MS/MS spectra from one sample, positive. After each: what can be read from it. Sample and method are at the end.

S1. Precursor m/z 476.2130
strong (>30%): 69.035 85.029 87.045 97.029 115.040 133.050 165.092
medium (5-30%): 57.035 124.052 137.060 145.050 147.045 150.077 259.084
C21H34NO11+; most likely C21H30O11 as [M+NH4]+. No structure assigned. (p = 0.98).
Possible structures for C21H30O11 [M+NH4]+ (probability): 0.50 2-Methoxy-4-allylphenyl 6-O-apio-furanosyl-glucopyranoside, C=CCc1ccc(OC2OC(COC3OCC(O)(CO)C3O)C(O)C(O)C2O)c(OC)c1; 0.04 Gein, C=CCc1ccc(OC2OC(COC3OCC(O)C(O)C3O)C(O)C(O)C2O)c(OC)c1; 0.46 something else

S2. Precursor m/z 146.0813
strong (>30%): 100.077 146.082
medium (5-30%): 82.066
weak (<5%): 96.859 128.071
Composition C6H12NO3+; not identified further. (p = 1.00).

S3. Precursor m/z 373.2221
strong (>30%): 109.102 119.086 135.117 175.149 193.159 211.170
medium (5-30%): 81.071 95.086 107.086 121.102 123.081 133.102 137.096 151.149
Composition C19H33O7+; not identified further. Class: Fatty Acyls. (p = 1.00).

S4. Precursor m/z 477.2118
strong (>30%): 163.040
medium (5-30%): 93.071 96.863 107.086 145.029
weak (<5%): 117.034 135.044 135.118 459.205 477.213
Composition C25H33O9+; not identified further. (p = 0.96).

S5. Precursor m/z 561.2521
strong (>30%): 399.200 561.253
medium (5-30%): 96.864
C24H42NaO13+; most likely C24H42O13 as [M+Na]+. No structure assigned. (p = 0.92).

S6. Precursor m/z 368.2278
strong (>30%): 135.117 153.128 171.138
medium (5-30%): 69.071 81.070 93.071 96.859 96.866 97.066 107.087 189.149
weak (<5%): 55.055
Fragments: 171.138 C10H19O2+, 153.128 C10H17O+, 135.117 C10H15+, 69.071 C5H9+. Composition C16H34NO8+; not identified further. (p = 0.99).

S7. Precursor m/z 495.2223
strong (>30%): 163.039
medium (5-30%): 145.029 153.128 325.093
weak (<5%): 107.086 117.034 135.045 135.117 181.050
Composition C25H35O10+; not identified further. (p = 0.92).

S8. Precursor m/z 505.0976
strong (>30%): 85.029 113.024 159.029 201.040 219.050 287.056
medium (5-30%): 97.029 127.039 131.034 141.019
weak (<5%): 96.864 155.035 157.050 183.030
Composition C23H21O13+; not identified further. (p = 1.00).

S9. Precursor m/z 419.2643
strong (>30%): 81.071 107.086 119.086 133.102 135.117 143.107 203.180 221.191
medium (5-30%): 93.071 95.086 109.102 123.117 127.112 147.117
Composition C21H39O8+; not identified further. (p = 0.95).

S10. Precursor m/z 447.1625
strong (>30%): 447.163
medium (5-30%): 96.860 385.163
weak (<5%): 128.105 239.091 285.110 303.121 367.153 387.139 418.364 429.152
Peaks explained: 385.163 C20H26NaO6+, 303.121 C15H20NaO5+, 285.110 C15H18NaO4+, 239.091 C10H16NaO5+. C21H28NaO9+; most likely C21H28O9 as [M+Na]+. No structure assigned. (p = 0.94).
Possible structures for C21H28O9 [M+Na]+ (probability): 0.24 CC(C=CC1(O)C(C)=CC(=O)CC1(C)COC(=O)CC(C)(O)CC(=O)O)=CC(=O)O; 0.76 something else

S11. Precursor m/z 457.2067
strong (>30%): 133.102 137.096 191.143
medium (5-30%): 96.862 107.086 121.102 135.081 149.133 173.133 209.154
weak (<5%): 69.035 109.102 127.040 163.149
Composition C22H33O10+; not identified further. (p = 1.00).

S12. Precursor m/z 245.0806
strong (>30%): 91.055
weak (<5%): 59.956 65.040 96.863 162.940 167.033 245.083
C14H13O4+; most likely C14H12O4 as [M+H]+. No structure assigned. (p = 0.99).
Possible structures for C14H12O4 [M+H]+ (probability): 0.10 2-hydroxy-4-phenylmethoxybenzoic acid, O=C(O)c1ccc(OCc2ccccc2)cc1O; 0.90 something else

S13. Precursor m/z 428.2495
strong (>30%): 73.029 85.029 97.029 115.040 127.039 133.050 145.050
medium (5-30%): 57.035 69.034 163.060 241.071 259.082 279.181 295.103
C18H38NO10+; most likely C18H34O10 as [M+NH4]+. No structure assigned. (p = 1.00).
Possible structures for C18H34O10 [M+NH4]+ (probability): 0.20 CCCCCCCOC1OC(COC2OCC(O)C(O)C2O)C(O)C(O)C1O (in silico); 0.80 something else

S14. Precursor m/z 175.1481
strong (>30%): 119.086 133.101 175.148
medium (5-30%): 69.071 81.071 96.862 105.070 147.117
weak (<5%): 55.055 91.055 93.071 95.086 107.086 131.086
Composition C13H19+; not identified further. (p = 1.00).
Possible structures for C13H20O [M+H-H2O]+ (probability): 0.12 2,5,5-trimethyl-1,3,6,7-tetrahydronaphthalen-2-ol, CC1(O)CC=C2C(=CCCC2(C)C)C1; 0.03 CC1=CC2=CC(O)CC(C)(C)C2CC1 (in silico); 0.85 something else

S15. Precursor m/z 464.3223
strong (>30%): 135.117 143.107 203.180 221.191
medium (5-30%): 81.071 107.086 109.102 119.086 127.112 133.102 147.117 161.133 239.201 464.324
C23H46NO8+; most likely C23H42O8 as [M+NH4]+. No structure assigned. (p = 0.97).

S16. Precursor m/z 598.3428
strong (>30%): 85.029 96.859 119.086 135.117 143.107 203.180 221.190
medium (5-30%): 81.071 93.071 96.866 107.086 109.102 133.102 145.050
Fragment formulas: 221.190 C15H25O+, 203.180 C15H23+, 135.117 C10H15+, 85.029 C4H5O2+. C27H52NO13+; most likely C27H48O13 as [M+NH4]+. No structure assigned. (p = 0.96).

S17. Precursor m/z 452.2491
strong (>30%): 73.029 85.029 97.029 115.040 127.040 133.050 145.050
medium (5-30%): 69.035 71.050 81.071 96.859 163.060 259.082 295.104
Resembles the [M+NH4]+ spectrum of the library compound (CC1(C)C2CCC(COC3OC(COC4OCC(O)(CO)C4O)C(O)C(O)C3O)C1C2, m/z 466.2647); the precursor differs by -CH2. So [M+NH4]+ of C20H34O10. Suggests one CH2 fewer (demethylated form or lower homolog). The scaffold is a hypothesis.

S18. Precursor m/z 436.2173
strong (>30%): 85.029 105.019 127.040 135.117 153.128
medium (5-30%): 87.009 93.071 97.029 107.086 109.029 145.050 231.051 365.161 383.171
C19H34NO10+; most likely C19H30O10 as [M+NH4]+. No structure assigned. (p = 0.99).

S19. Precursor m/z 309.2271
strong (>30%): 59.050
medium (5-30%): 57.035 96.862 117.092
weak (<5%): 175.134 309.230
Main product ions: 117.092 C6H13O2+, 59.050 C3H7O+. C15H33O6+; most likely C15H32O6 as [M+H]+. No structure assigned. Class: Organooxygen compounds. (p = 1.00).
Possible structures for C15H32O6 [M+H]+ (probability): 0.28 PPG (5), CC(O)COC(C)COC(C)COC(C)COC(C)CO; 0.08 CC(O)COCC(C)OC(C)COCC(C)OC(C)CO; 0.04 CC(O)COC(C)COCC(C)OCC(C)OCC(C)O; 0.03 OCCCOCCCOCCCOCCCOCCCO; 0.57 something else

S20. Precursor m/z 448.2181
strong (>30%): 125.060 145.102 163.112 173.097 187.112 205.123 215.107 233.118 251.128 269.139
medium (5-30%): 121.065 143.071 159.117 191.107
Peaks explained: 251.128 C14H19O4+, 233.118 C14H17O3+, 215.107 C14H15O2+. C20H34NO10+; most likely C20H30O10 as [M+NH4]+. No structure assigned. (p = 0.98).
Possible structures for C20H30O10 [M+NH4]+ (probability): 0.41 CC(C=CC(=O)O)=CC=CCC(OC1OC(CO)C(O)C(O)C1O)C(C)CC(=O)O; 0.59 something else

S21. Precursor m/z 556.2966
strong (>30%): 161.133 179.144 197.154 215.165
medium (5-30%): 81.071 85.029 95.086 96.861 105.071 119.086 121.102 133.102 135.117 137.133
C24H46NO13+; most likely C24H42O13 as [M+NH4]+. No structure assigned. Class: Fatty Acyls. (p = 0.96).

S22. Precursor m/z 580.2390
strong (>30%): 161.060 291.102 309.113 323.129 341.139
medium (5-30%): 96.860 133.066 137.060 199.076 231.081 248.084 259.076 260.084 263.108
C28H38NO12+; most likely C28H34O12 as [M+NH4]+. No structure assigned. (p = 0.98).
Possible structures for C28H34O12 [M+NH4]+ (probability): 0.13 COc1cc(C2Oc3c(OC)cc(C=CCO)cc3C2COC(C)=O)ccc1OC1OC(CO)C(O)C(O)C1O (in silico); 0.87 something else

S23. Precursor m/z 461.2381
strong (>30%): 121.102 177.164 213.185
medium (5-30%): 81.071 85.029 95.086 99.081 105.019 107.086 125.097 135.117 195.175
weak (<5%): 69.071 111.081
Main product ions: 213.185 C13H25O2+, 195.175 C13H23O+, 177.164 C13H21+, 121.102 C9H13+. Composition C22H37O10+; not identified further. (p = 1.00).

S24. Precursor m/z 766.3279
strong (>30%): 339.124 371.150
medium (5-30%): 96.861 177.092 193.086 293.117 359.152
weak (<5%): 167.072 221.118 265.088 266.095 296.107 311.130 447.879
Fragments: 371.150 C21H23O6+, 339.124 C20H19O5+. C37H52NO16+; most likely C37H48O16 as [M+NH4]+. No structure assigned. Class: 2-arylbenzofuran flavonoids. (p = 0.92).

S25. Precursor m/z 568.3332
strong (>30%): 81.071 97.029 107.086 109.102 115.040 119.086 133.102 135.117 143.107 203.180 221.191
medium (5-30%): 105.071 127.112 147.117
C26H50NO12+; most likely C26H46O12 as [M+NH4]+. No structure assigned. (p = 0.97).

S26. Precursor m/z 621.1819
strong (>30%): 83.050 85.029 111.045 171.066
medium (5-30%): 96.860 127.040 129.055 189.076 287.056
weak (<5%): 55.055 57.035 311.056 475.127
Assigned ions: 171.066 C8H11O4+, 111.045 C6H7O2+, 85.029 C4H5O2+, 83.050 C5H7O+. Composition C29H33O15+; not identified further. (p = 1.00).

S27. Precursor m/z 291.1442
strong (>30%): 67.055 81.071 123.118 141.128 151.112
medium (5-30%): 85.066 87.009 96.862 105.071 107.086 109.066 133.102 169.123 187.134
Fragment formulas: 151.112 C10H15O+, 123.118 C9H15+, 81.071 C6H9+, 67.055 C5H7+. Composition C13H23O7+; not identified further. (p = 1.00).

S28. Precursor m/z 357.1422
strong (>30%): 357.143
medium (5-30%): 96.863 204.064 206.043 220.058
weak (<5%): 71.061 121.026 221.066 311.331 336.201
Composition C17H22N2NaO5+; not identified further. This ion alone may not settle the call. (p = 0.95).

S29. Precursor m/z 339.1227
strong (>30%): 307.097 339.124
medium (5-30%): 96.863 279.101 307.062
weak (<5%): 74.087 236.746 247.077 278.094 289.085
Composition C20H19O5+; not identified further. (p = 0.92).

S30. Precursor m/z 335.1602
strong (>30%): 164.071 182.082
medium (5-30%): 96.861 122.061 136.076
Composition C17H23N2O5+; not identified further. (p = 0.97).
Possible structures for C17H22N2O5 [M+H]+ (probability): 0.34 CC(=O)c1c(C)[nH]c(C(=O)N2CC3COCCC3(C(=O)O)C2)c1C; 0.66 something else

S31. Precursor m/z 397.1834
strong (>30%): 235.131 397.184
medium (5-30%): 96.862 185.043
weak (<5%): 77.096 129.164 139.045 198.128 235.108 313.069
Assigned ions: 235.131 C12H20NaO3+, 185.043 C6H10NaO5+. Composition C18H30NaO8+; not identified further. (p = 0.97).

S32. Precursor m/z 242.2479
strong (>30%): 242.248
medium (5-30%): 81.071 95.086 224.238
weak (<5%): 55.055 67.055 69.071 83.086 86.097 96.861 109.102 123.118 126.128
C15H32NO+; most likely C15H31NO as [M+H]+. No structure assigned. (p = 0.94).
Possible structures for C15H31NO [M+H]+ (probability): 0.13 CCCCCCCCCCC=CCC(O)CN (in silico); 0.87 something else

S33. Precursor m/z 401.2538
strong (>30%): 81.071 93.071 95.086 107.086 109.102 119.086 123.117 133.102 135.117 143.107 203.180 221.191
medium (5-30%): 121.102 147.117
Main product ions: 143.107 C8H15O2+, 135.117 C10H15+. Composition C21H37O7+; not identified further. (p = 1.00).
